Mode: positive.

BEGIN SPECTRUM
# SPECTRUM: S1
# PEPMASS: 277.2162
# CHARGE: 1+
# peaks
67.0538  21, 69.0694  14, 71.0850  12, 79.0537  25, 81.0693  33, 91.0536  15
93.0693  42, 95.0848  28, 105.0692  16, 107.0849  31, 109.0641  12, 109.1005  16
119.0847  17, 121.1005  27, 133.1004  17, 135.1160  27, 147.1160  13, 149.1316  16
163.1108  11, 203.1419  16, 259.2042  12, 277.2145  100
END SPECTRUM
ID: The ion is C18H29O2+. tR 9.5 min.
Fragment ions: 67.0538 C5H7+; 69.0694 C5H9+; 71.0850 C5H11+; 79.0537 C6H7+; 81.0693 C6H9+; 91.0536 C7H7+; 93.0693 C7H9+; 95.0848 C7H11+; 105.0692 C8H9+; 107.0849 C8H11+; 109.0641 C7H9O+; 109.1005 C8H13+; 119.0847 C9H11+; 121.1005 C9H13+; 133.1004 C10H13+; 135.1160 C10H15+; 147.1160 C11H15+; 149.1316 C11H17+; 163.1108 C11H15O+; 203.1419 C14H19O+; 259.2042 C18H27O+; 277.2145 precursor

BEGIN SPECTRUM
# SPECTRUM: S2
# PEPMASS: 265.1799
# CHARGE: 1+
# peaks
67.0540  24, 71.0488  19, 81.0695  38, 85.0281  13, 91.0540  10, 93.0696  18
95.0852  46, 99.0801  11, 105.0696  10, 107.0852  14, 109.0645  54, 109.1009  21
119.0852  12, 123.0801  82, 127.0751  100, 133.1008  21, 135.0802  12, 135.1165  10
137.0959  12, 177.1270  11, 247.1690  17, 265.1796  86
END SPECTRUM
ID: The ion is C16H25O3+. tR 9.6 min.
Fragment ions: 67.0540 C5H7+; 71.0488 C4H7O+; 81.0695 C6H9+; 85.0281 C4H5O2+; 91.0540 C7H7+; 93.0696 C7H9+; 95.0852 C7H11+; 99.0801 C6H11O+; 105.0696 C8H9+; 107.0852 C8H11+; 109.0645 C7H9O+; 109.1009 C8H13+; 119.0852 C9H11+; 123.0801 C8H11O+; 127.0751 C7H11O2+; 133.1008 C10H13+; 135.0802 C9H11O+; 135.1165 C10H15+; 137.0959 C9H13O+; 177.1270 C12H17O+; 247.1690 C16H23O2+; 265.1796 precursor

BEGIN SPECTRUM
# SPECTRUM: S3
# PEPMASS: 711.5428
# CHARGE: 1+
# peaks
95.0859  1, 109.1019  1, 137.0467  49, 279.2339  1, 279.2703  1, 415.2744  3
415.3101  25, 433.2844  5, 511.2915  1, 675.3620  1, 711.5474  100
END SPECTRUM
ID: No confident match or formula. tR 9.6 min.

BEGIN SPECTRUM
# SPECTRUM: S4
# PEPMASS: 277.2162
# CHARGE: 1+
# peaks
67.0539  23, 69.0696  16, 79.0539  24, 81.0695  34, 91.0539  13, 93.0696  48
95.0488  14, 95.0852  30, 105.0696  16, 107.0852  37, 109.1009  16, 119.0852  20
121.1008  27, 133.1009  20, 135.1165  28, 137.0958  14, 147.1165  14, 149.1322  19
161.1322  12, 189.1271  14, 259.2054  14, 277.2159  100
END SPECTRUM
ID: The ion is C18H29O2+. tR 9.7 min.
Fragment ions: 67.0539 C5H7+; 69.0696 C5H9+; 79.0539 C6H7+; 81.0695 C6H9+; 91.0539 C7H7+; 93.0696 C7H9+; 95.0488 C6H7O+; 95.0852 C7H11+; 105.0696 C8H9+; 107.0852 C8H11+; 109.1009 C8H13+; 119.0852 C9H11+; 121.1008 C9H13+; 133.1009 C10H13+; 135.1165 C10H15+; 137.0958 C9H13O+; 147.1165 C11H15+; 149.1322 C11H17+; 161.1322 C12H17+; 189.1271 C13H17O+; 259.2054 C18H27O+; 277.2159 precursor

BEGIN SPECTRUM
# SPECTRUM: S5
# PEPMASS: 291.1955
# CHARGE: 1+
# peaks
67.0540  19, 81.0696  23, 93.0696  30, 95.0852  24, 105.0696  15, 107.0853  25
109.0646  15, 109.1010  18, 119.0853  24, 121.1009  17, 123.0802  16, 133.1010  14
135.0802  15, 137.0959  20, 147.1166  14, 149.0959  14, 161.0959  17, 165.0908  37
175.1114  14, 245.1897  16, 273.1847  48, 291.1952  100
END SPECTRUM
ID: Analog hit: FA 18:2;O3 | [M+H-2H2O]+ | delta -2.0157 | -H2. Ion formula C18H27O3+. Treat the relationship as a lead only. tR 9.4 min.
Fragment ions: 67.0540 C5H7+; 81.0696 C6H9+; 93.0696 C7H9+; 95.0852 C7H11+; 105.0696 C8H9+; 107.0853 C8H11+; 109.0646 C7H9O+; 109.1010 C8H13+; 119.0853 C9H11+; 121.1009 C9H13+; 123.0802 C8H11O+; 133.1010 C10H13+; 135.0802 C9H11O+; 137.0959 C9H13O+; 147.1166 C11H15+; 149.0959 C10H13O+; 161.0959 C11H13O+; 245.1897 C17H25O+; 273.1847 C18H25O2+; 291.1952 precursor

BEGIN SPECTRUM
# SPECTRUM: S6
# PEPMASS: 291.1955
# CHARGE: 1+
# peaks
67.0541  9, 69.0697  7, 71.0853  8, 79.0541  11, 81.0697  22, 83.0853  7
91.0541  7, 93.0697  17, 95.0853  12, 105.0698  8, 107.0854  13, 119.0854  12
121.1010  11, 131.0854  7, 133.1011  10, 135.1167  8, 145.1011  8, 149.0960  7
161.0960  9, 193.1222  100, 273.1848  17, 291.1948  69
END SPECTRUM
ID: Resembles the [M+H-H2O]+ spectrum of FA 18:3;O (m/z 277.2162); the precursor differs by +O -H2. That gives C18H27O3+. The formula is firmer than the structure. tR 9.8 min.
Fragment ions: 67.0541 C5H7+; 69.0697 C5H9+; 71.0853 C5H11+; 79.0541 C6H7+; 81.0697 C6H9+; 83.0853 C6H11+; 91.0541 C7H7+; 93.0697 C7H9+; 95.0853 C7H11+; 105.0698 C8H9+; 107.0854 C8H11+; 119.0854 C9H11+; 121.1010 C9H13+; 131.0854 C10H11+; 133.1011 C10H13+; 135.1167 C10H15+; 145.1011 C11H13+; 149.0960 C10H13O+; 161.0960 C11H13O+; 193.1222 C12H17O2+; 273.1848 C18H25O2+; 291.1948 precursor

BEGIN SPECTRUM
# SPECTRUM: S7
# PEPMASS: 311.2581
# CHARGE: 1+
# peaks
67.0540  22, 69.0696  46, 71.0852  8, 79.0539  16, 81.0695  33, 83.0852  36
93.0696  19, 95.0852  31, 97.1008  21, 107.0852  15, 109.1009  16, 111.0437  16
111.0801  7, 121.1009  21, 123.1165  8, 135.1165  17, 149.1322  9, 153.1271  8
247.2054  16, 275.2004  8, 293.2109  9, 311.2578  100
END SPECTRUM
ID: The ion is C19H35O3+. tR 9.7 min.
Fragment ions: 67.0540 C5H7+; 69.0696 C5H9+; 71.0852 C5H11+; 79.0539 C6H7+; 81.0695 C6H9+; 83.0852 C6H11+; 93.0696 C7H9+; 95.0852 C7H11+; 97.1008 C7H13+; 107.0852 C8H11+; 109.1009 C8H13+; 111.0437 C6H7O2+; 111.0801 C7H11O+; 121.1009 C9H13+; 123.1165 C9H15+; 135.1165 C10H15+; 149.1322 C11H17+; 153.1271 C10H17O+; 247.2054 C17H27O+; 311.2578 precursor

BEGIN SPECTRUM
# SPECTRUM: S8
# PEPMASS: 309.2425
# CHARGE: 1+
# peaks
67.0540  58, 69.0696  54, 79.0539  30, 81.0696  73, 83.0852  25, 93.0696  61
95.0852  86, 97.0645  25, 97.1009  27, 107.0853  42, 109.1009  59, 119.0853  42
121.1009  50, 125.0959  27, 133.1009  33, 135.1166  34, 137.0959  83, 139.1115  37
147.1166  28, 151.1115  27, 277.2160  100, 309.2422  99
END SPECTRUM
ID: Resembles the [M+H-H2O]+ spectrum of FA 18:1;O methyl ester (m/z 295.2632); the precursor differs by +O -H2. Ion formula C19H33O3+. Most simply CH2 oxidized to a carbonyl, position undetermined. The formula is firmer than the structure. tR 9.9 min.
Fragment ions: 67.0540 C5H7+; 69.0696 C5H9+; 79.0539 C6H7+; 81.0696 C6H9+; 83.0852 C6H11+; 93.0696 C7H9+; 95.0852 C7H11+; 97.0645 C6H9O+; 97.1009 C7H13+; 107.0853 C8H11+; 109.1009 C8H13+; 119.0853 C9H11+; 121.1009 C9H13+; 125.0959 C8H13O+; 133.1009 C10H13+; 135.1166 C10H15+; 137.0959 C9H13O+; 139.1115 C9H15O+; 147.1166 C11H15+; 151.1115 C10H15O+; 277.2160 C18H29O2+; 309.2422 precursor

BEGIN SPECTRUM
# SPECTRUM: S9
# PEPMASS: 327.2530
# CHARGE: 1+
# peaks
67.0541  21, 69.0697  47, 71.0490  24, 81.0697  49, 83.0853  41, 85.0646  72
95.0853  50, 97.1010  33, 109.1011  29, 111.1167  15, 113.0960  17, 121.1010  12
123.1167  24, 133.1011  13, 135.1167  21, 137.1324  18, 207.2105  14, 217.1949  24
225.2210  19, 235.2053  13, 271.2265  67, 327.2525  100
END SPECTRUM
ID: The ion is C19H35O4+. tR 9.5 min.
Fragment ions: 67.0541 C5H7+; 69.0697 C5H9+; 71.0490 C4H7O+; 81.0697 C6H9+; 83.0853 C6H11+; 85.0646 C5H9O+; 95.0853 C7H11+; 97.1010 C7H13+; 109.1011 C8H13+; 111.1167 C8H15+; 113.0960 C7H13O+; 121.1010 C9H13+; 123.1167 C9H15+; 133.1011 C10H13+; 135.1167 C10H15+; 137.1324 C10H17+; 207.2105 C15H27+; 217.1949 C16H25+; 225.2210 C15H29O+; 235.2053 C16H27O+; 271.2265 C16H31O3+; 327.2525 precursor

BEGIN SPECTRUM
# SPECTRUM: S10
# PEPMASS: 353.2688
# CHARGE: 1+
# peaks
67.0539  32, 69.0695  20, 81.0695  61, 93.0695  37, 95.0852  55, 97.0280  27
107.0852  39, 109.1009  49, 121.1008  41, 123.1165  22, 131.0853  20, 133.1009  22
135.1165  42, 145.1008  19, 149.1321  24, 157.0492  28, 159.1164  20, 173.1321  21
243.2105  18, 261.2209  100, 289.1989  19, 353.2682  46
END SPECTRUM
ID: [M+H]+ of MG 18:3, C21H36O4. tR 9.7 min.
Fragment ions: 67.0539 C5H7+; 69.0695 C5H9+; 81.0695 C6H9+; 93.0695 C7H9+; 95.0852 C7H11+; 97.0280 C5H5O2+; 107.0852 C8H11+; 109.1009 C8H13+; 121.1008 C9H13+; 123.1165 C9H15+; 131.0853 C10H11+; 133.1009 C10H13+; 135.1165 C10H15+; 145.1008 C11H13+; 149.1321 C11H17+; 157.0492 C7H9O4+; 159.1164 C12H15+; 173.1321 C13H17+; 243.2105 C18H27+; 261.2209 C18H29O+; 353.2682 precursor

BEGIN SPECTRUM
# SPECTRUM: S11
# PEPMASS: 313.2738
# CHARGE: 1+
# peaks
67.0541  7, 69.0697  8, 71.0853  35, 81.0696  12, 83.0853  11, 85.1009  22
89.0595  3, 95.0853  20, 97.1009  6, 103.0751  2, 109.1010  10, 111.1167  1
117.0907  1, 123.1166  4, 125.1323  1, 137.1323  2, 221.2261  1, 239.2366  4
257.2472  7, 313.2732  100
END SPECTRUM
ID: The ion is C19H37O3+. Class: Glycerolipids. tR 9.7 min.
Fragment ions: 67.0541 C5H7+; 69.0697 C5H9+; 71.0853 C5H11+; 81.0696 C6H9+; 83.0853 C6H11+; 85.1009 C6H13+; 95.0853 C7H11+; 97.1009 C7H13+; 103.0751 C5H11O2+; 109.1010 C8H13+; 111.1167 C8H15+; 123.1166 C9H15+; 137.1323 C10H17+; 239.2366 C16H31O+; 257.2472 C16H33O2+; 313.2732 precursor

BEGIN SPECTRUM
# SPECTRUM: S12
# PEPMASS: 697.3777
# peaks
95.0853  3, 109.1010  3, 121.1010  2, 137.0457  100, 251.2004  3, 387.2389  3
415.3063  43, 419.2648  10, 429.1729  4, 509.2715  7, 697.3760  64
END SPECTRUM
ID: Unassigned. tR 9.7 min.

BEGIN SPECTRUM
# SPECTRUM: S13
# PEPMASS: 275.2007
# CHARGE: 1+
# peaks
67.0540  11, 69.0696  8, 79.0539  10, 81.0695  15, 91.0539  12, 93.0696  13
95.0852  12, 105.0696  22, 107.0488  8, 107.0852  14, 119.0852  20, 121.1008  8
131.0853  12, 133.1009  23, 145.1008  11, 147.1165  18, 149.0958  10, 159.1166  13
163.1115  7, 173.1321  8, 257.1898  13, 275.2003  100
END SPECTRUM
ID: The ion is C18H27O2+. May be an in-source fragment. tR 9.7 min.
Fragment ions: 67.0540 C5H7+; 69.0696 C5H9+; 79.0539 C6H7+; 81.0695 C6H9+; 91.0539 C7H7+; 93.0696 C7H9+; 95.0852 C7H11+; 105.0696 C8H9+; 107.0488 C7H7O+; 107.0852 C8H11+; 119.0852 C9H11+; 121.1008 C9H13+; 131.0853 C10H11+; 133.1009 C10H13+; 145.1008 C11H13+; 147.1165 C11H15+; 149.0958 C10H13O+; 159.1166 C12H15+; 163.1115 C11H15O+; 173.1321 C13H17+; 257.1898 C18H25O+; 275.2003 precursor

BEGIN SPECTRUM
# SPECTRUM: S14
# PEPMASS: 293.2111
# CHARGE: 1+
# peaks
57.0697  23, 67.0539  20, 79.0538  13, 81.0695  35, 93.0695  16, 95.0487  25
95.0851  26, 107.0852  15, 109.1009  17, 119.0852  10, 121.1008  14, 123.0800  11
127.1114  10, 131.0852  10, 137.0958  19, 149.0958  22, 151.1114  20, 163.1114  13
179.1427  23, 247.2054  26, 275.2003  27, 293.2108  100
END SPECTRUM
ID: The ion is C18H29O3+. tR 9.6 min.
Fragment ions: 57.0697 C4H9+; 67.0539 C5H7+; 79.0538 C6H7+; 81.0695 C6H9+; 93.0695 C7H9+; 95.0487 C6H7O+; 95.0851 C7H11+; 107.0852 C8H11+; 109.1009 C8H13+; 119.0852 C9H11+; 121.1008 C9H13+; 123.0800 C8H11O+; 127.1114 C8H15O+; 131.0852 C10H11+; 137.0958 C9H13O+; 149.0958 C10H13O+; 151.1114 C10H15O+; 163.1114 C11H15O+; 179.1427 C12H19O+; 247.2054 C17H27O+; 275.2003 C18H27O2+; 293.2108 precursor

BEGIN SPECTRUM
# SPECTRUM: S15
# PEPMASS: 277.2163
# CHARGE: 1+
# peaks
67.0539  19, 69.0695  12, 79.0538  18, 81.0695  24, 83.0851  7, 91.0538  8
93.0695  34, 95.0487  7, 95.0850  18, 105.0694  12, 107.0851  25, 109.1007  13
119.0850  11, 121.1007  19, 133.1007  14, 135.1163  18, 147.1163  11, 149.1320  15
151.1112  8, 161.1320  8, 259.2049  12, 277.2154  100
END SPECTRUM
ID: The ion is C18H29O2+. tR 9.9 min.
Fragment ions: 67.0539 C5H7+; 69.0695 C5H9+; 79.0538 C6H7+; 81.0695 C6H9+; 83.0851 C6H11+; 91.0538 C7H7+; 93.0695 C7H9+; 95.0487 C6H7O+; 95.0850 C7H11+; 105.0694 C8H9+; 107.0851 C8H11+; 109.1007 C8H13+; 119.0850 C9H11+; 121.1007 C9H13+; 133.1007 C10H13+; 135.1163 C10H15+; 147.1163 C11H15+; 149.1320 C11H17+; 151.1112 C10H15O+; 161.1320 C12H17+; 259.2049 C18H27O+; 277.2154 precursor

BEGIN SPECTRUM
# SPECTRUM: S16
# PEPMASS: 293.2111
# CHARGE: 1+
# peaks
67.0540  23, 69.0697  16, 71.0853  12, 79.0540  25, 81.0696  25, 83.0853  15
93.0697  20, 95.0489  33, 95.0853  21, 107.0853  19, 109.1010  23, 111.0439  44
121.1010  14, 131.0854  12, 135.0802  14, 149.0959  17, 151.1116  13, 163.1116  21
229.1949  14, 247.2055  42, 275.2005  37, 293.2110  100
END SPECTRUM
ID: The ion is C18H29O3+. May be an in-source fragment. tR 9.7 min.
Fragment ions: 67.0540 C5H7+; 69.0697 C5H9+; 71.0853 C5H11+; 79.0540 C6H7+; 81.0696 C6H9+; 83.0853 C6H11+; 93.0697 C7H9+; 95.0489 C6H7O+; 95.0853 C7H11+; 107.0853 C8H11+; 109.1010 C8H13+; 111.0439 C6H7O2+; 121.1010 C9H13+; 131.0854 C10H11+; 135.0802 C9H11O+; 149.0959 C10H13O+; 151.1116 C10H15O+; 163.1116 C11H15O+; 229.1949 C17H25+; 247.2055 C17H27O+; 275.2005 C18H27O2+; 293.2110 precursor

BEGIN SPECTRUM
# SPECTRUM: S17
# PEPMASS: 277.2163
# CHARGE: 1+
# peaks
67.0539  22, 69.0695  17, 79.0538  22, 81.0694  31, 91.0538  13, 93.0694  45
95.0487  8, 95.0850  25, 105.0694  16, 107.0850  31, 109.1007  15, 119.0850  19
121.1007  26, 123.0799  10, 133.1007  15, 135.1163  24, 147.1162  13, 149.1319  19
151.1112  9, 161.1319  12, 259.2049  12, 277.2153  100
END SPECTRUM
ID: The ion is C18H29O2+. tR 9.6 min.
Fragment ions: 67.0539 C5H7+; 69.0695 C5H9+; 79.0538 C6H7+; 81.0694 C6H9+; 91.0538 C7H7+; 93.0694 C7H9+; 95.0487 C6H7O+; 95.0850 C7H11+; 105.0694 C8H9+; 107.0850 C8H11+; 109.1007 C8H13+; 119.0850 C9H11+; 121.1007 C9H13+; 123.0799 C8H11O+; 133.1007 C10H13+; 135.1163 C10H15+; 147.1162 C11H15+; 149.1319 C11H17+; 151.1112 C10H15O+; 161.1319 C12H17+; 259.2049 C18H27O+; 277.2153 precursor

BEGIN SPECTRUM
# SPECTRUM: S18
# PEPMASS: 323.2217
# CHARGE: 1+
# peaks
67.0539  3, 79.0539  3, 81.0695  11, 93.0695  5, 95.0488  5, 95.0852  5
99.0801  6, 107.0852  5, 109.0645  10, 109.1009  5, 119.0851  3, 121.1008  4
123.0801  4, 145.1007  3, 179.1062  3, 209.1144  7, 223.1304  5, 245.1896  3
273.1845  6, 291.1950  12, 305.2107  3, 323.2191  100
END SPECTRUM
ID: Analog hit: FA 18:3;O2 | [M+H-H2O]+ | delta +30.0106 | +CH2O. Ion formula C19H31O4+. The formula is firmer than the structure. tR 9.8 min.
Fragment ions: 67.0539 C5H7+; 79.0539 C6H7+; 81.0695 C6H9+; 93.0695 C7H9+; 95.0488 C6H7O+; 95.0852 C7H11+; 99.0801 C6H11O+; 107.0852 C8H11+; 109.0645 C7H9O+; 109.1009 C8H13+; 119.0851 C9H11+; 121.1008 C9H13+; 123.0801 C8H11O+; 145.1007 C11H13+; 179.1062 C11H15O2+; 305.2107 C19H29O3+; 323.2191 precursor

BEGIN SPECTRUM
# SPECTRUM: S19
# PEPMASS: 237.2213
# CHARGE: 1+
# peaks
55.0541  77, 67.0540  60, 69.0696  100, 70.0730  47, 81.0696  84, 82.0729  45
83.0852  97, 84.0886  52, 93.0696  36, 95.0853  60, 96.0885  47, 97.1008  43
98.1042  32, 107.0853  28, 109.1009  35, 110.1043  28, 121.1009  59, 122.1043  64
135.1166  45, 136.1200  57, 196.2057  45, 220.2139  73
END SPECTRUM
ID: The ion is C16H29O+. May be an in-source fragment. tR 9.8 min.
Fragment ions: 55.0541 C4H7+; 67.0540 C5H7+; 69.0696 C5H9+; 81.0696 C6H9+; 83.0852 C6H11+; 93.0696 C7H9+; 95.0853 C7H11+; 97.1008 C7H13+; 107.0853 C8H11+; 109.1009 C8H13+; 121.1009 C9H13+; 135.1166 C10H15+

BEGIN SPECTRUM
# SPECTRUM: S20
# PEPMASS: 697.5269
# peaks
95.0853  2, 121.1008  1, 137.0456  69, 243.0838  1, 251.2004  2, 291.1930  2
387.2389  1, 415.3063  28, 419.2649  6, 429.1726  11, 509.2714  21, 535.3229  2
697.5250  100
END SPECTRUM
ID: Unknown. tR 9.7 min.

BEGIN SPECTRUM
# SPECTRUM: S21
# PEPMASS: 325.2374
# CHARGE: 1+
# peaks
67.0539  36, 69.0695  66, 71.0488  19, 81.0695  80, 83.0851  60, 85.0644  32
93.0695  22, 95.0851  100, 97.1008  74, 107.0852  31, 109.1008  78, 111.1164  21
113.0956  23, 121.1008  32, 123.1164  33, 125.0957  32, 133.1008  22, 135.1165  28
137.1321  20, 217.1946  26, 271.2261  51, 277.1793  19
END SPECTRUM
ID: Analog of FA 18:2;O; mass difference +27.9949, +CO. So [M+H]+ of C19H32O4. The formula is firmer than the structure. tR 9.4 min.
Fragment ions: 67.0539 C5H7+; 69.0695 C5H9+; 71.0488 C4H7O+; 81.0695 C6H9+; 83.0851 C6H11+; 85.0644 C5H9O+; 93.0695 C7H9+; 95.0851 C7H11+; 97.1008 C7H13+; 107.0852 C8H11+; 109.1008 C8H13+; 111.1164 C8H15+; 113.0956 C7H13O+; 121.1008 C9H13+; 123.1164 C9H15+; 125.0957 C8H13O+; 133.1008 C10H13+; 135.1165 C10H15+; 137.1321 C10H17+

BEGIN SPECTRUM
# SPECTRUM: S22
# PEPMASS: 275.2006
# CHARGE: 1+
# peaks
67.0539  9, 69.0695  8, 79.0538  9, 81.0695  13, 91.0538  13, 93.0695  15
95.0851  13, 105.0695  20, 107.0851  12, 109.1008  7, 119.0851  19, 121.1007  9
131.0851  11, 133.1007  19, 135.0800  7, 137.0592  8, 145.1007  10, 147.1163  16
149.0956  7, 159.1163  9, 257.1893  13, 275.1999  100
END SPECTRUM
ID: The ion is C18H27O2+. tR 9.5 min.
Fragment ions: 67.0539 C5H7+; 69.0695 C5H9+; 79.0538 C6H7+; 81.0695 C6H9+; 91.0538 C7H7+; 93.0695 C7H9+; 95.0851 C7H11+; 105.0695 C8H9+; 107.0851 C8H11+; 109.1008 C8H13+; 119.0851 C9H11+; 121.1007 C9H13+; 131.0851 C10H11+; 133.1007 C10H13+; 135.0800 C9H11O+; 137.0592 C8H9O2+; 145.1007 C11H13+; 147.1163 C11H15+; 149.0956 C10H13O+; 159.1163 C12H15+; 257.1893 C18H25O+; 275.1999 precursor

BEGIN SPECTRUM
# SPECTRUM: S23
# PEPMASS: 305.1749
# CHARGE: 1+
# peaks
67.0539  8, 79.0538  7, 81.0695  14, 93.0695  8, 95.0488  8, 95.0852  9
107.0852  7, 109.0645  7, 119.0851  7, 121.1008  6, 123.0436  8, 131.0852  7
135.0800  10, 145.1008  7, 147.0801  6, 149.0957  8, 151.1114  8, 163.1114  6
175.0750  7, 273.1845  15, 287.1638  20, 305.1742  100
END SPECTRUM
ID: The ion is C18H25O4+. tR 9.7 min.
Fragment ions: 67.0539 C5H7+; 79.0538 C6H7+; 81.0695 C6H9+; 93.0695 C7H9+; 95.0488 C6H7O+; 95.0852 C7H11+; 107.0852 C8H11+; 109.0645 C7H9O+; 119.0851 C9H11+; 121.1008 C9H13+; 123.0436 C7H7O2+; 131.0852 C10H11+; 135.0800 C9H11O+; 145.1008 C11H13+; 147.0801 C10H11O+; 149.0957 C10H13O+; 151.1114 C10H15O+; 163.1114 C11H15O+; 175.0750 C11H11O2+; 287.1638 C18H23O3+; 305.1742 precursor

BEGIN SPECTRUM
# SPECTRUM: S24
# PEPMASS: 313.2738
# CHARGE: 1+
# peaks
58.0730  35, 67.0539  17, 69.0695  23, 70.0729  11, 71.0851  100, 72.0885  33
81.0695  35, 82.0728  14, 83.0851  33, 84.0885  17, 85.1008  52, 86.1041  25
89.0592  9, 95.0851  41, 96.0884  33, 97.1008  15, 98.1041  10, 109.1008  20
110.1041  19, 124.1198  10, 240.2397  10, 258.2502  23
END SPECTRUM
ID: The ion is C19H37O3+. tR 9.7 min.
Fragment ions: 67.0539 C5H7+; 69.0695 C5H9+; 71.0851 C5H11+; 81.0695 C6H9+; 83.0851 C6H11+; 85.1008 C6H13+; 95.0851 C7H11+; 97.1008 C7H13+; 109.1008 C8H13+

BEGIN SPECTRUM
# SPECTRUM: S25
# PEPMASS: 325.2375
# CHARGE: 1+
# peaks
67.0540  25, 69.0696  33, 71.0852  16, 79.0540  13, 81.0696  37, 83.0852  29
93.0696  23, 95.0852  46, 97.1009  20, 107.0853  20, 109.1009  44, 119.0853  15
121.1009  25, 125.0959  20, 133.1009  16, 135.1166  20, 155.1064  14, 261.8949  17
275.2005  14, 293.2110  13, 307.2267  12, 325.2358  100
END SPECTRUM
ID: The ion is C19H33O4+. tR 9.6 min.
Fragment ions: 67.0540 C5H7+; 69.0696 C5H9+; 71.0852 C5H11+; 79.0540 C6H7+; 81.0696 C6H9+; 83.0852 C6H11+; 93.0696 C7H9+; 95.0852 C7H11+; 97.1009 C7H13+; 107.0853 C8H11+; 109.1009 C8H13+; 119.0853 C9H11+; 121.1009 C9H13+; 125.0959 C8H13O+; 133.1009 C10H13+; 135.1166 C10H15+; 155.1064 C9H15O2+; 275.2005 C18H27O2+; 293.2110 C18H29O3+; 307.2267 C19H31O3+; 325.2358 precursor

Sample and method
Instrument: Orbitrap Fusion Lumos
Method: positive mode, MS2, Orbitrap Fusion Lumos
Material: algal extract
Title: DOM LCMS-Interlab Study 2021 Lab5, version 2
